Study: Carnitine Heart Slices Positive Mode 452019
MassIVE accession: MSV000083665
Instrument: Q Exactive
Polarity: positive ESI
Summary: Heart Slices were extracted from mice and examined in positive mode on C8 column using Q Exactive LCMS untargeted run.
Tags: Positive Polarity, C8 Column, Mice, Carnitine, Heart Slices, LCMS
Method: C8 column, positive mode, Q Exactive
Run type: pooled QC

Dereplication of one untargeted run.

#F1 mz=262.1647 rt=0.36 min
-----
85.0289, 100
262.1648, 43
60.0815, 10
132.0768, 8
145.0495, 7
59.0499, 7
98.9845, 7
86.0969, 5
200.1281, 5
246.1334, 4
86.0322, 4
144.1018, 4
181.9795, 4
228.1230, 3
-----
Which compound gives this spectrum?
Fragments are those of a acylcarnitine. Mass fits CAR 5:0;O, C12H23NO5, as [M+H]+. Only the carbons, unsaturation and extra oxygens of the chain are known.
Peaks:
- 59.0499: C3H7O+
- 60.0815: C3H10N+
- 85.0289: C4H5O2+
- 86.0969: C5H12N+
- 145.0495: C6H9O4+
- 200.1281: C10H18NO3+ (loss of C2H6O2)
- 246.1334: C11H20NO5+ (loss of CH4)
- 262.1648: precursor

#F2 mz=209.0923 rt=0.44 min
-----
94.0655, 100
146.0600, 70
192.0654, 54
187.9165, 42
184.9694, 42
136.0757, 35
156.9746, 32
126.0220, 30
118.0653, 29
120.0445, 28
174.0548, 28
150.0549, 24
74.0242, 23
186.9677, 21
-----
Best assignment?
[M+H]+ of C10H12N2O3. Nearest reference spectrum Kynurenine, Nc1ccccc1C(=O)CC(N)C(=O)O; the fit is partial, so an isomer is as likely. Belongs to Organooxygen compounds.
Peaks:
- 74.0242: C2H4NO2+
- 94.0655: C6H8N+
- 118.0653: C8H8N+ (loss of C2H5NO3)
- 120.0445: C7H6NO+ (loss of C3H7NO2)
- 136.0757: C8H10NO+ (loss of C2H3NO2)
- 146.0600: C9H8NO+ (loss of CH5NO2)
- 150.0549: C8H8NO2+ (loss of C2H5NO)
- 174.0548: C10H8NO2+ (loss of H2O + NH3)
- 192.0654: C10H10NO3+ (loss of NH3)

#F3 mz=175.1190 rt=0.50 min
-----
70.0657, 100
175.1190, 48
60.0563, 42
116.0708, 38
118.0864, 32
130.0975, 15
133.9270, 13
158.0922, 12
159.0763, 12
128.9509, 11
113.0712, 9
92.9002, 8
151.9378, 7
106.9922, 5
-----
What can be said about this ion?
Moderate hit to Arginine, N=C(N)NCCCC(N)C(=O)O; C6H14N4O2 as [M+H]+. The formula is firmer than the structure. Class: Organic acids and derivatives / Carboxylic acids and derivatives.
Peaks:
- 70.0657: C4H8N+
- 116.0708: C5H10NO2+ (loss of CH5N3)
- 130.0975: C5H12N3O+ (loss of CH3NO)
- 158.0922: C6H12N3O2+ (loss of NH3)
- 175.1190: precursor
